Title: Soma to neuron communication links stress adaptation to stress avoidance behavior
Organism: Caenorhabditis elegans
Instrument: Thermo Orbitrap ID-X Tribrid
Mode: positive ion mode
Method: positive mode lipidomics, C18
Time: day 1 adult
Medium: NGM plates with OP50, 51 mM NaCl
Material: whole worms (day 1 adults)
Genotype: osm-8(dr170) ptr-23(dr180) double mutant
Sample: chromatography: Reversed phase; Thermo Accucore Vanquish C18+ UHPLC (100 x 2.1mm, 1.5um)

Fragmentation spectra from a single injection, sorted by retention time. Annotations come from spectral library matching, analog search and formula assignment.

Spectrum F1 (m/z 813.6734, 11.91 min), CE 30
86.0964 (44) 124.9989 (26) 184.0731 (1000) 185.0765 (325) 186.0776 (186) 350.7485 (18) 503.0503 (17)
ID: Unassigned.

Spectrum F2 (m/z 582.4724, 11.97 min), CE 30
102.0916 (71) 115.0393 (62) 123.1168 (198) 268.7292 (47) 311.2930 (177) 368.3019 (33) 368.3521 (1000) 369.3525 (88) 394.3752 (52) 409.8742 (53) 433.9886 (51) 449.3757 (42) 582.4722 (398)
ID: Main product ions: 368.3521 C23H46NO2+, 311.2930 C20H39O2+, 123.1168 C9H15+, 102.0916 C5H12NO+. The ion is C34H64NO6+. Confidence 0.93.

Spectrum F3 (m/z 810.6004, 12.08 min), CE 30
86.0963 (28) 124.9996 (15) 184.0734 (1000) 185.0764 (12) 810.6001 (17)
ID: Lipid PC 38:4 (C46H84NO8P, [M+H]+); chains and positions are not fixed. Confidence 0.98.

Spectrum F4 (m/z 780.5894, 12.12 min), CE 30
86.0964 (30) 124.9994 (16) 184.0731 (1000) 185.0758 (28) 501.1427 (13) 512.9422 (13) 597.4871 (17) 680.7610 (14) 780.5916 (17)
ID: The ion is C45H83NO7P+. Likely class: Glycerophospholipids. Confidence 0.99.

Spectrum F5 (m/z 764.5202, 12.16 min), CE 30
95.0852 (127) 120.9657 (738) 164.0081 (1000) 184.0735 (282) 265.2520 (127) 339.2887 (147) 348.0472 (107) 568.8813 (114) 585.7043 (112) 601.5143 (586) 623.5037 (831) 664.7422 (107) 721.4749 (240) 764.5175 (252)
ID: Fragments: 721.4749 C39H71NaO8P+, 601.5143 C37H70NaO4+, 164.0081 C2H8NNaO4P+. The ion is C41H76NNaO8P+. Likely class: Glycerophospholipids. Confidence 0.98.

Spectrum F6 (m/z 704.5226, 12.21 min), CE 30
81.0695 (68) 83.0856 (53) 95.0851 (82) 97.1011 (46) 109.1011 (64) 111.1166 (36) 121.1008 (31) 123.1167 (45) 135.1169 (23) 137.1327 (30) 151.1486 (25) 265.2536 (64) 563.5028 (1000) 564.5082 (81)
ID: Fragments are those of a phosphatidylethanolamine. Mass fits PE 33:1, C38H74NO8P, as [M+H]+. Only the total of carbons and double bonds is known.

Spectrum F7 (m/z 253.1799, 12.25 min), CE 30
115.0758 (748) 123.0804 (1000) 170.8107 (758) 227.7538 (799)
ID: The ion is C15H25O3+. Confidence 0.91.

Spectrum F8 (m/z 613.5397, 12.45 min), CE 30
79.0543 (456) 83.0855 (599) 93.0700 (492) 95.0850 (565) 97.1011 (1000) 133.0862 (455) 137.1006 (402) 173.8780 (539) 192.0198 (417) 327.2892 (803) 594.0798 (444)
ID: The ion is C37H73O6+. This ion alone may not settle the call. Confidence 0.90.

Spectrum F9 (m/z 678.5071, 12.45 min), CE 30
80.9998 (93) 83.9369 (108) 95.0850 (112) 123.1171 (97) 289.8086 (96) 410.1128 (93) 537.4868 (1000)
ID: Fragment formulas: 537.4868 C34H65O4+, 123.1171 C9H15+, 95.0850 C7H11+. The ion is C36H73NO8P+. Likely class: Glycerophospholipids. Confidence 1.00.

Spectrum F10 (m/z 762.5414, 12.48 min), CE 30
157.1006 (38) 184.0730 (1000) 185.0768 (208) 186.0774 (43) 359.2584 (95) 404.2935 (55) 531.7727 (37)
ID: Lipid: PC O-36:7 (C44H76NO7P, [M+H]+). Only the total of carbons and double bonds is known.

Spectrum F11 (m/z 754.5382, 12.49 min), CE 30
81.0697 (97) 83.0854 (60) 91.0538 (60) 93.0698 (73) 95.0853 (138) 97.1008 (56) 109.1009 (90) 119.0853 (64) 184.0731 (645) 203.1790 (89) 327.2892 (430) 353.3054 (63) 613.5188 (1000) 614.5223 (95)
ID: Assigned ions: 613.5188 C40H69O4+, 327.2892 C20H39O3+, 184.0731 C5H15NO4P+. The ion is C42H77NO8P+. Likely class: Glycerophospholipids. Confidence 1.00.

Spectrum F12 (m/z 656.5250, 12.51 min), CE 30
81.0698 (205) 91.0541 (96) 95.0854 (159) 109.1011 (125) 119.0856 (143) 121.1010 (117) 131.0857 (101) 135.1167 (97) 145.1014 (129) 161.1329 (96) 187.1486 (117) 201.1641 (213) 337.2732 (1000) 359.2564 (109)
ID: Level 3: C41H66O5 | [M+NH4]+ | DG 18:2_20:5 or isomer. Double-bond positions are not determined. Compound class: diacylglycerol.

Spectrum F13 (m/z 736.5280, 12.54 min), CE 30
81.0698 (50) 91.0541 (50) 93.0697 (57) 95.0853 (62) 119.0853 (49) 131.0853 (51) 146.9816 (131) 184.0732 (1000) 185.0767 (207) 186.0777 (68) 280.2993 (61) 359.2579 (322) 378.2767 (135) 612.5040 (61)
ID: Fragment formulas: 378.2767 C19H41NO4P+, 359.2579 C23H35O3+, 184.0732 C5H15NO4P+. The ion is C42H75NO7P+. Likely class: Glycerophospholipids. Confidence 0.98.

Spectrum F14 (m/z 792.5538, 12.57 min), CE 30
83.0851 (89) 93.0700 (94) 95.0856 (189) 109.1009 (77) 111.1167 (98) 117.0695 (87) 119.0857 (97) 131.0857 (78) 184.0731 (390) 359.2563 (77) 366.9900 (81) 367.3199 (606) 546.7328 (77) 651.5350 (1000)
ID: The ion is C45H79NO8P+. Confidence 1.00.

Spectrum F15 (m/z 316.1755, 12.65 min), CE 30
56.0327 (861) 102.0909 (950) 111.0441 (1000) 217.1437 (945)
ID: The ion is C15H26NO6+. Confidence 0.90.

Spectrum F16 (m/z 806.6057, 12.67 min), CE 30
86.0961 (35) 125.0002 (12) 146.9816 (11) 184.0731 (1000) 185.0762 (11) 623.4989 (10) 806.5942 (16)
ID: The ion is C47H85NO7P+. Confidence 0.99.

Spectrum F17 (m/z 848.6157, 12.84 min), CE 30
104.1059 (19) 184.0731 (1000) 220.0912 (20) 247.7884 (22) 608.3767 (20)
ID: The ion is C49H87NO8P+. Likely class: Glycerophospholipids. Confidence 0.94.

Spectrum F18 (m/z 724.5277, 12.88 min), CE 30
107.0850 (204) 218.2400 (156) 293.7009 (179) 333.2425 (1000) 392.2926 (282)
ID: The ion is C41H75NO7P+. Confidence 0.98.

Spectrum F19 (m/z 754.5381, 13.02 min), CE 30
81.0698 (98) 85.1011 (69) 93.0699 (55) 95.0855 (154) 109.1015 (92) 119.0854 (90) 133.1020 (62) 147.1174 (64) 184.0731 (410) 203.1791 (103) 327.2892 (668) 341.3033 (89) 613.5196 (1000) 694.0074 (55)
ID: Assigned ions: 613.5196 C40H69O4+, 327.2892 C20H39O3+, 184.0731 C5H15NO4P+. The ion is C42H77NO8P+. Likely class: Glycerophospholipids. Confidence 1.00.

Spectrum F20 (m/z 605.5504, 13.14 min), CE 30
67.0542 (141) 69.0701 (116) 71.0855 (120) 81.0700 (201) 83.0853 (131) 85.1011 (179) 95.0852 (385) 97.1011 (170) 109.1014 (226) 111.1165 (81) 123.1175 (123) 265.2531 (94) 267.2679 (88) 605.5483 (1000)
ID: The ion is C39H73O4+. Likely class: Glycerolipids. Confidence 1.00.
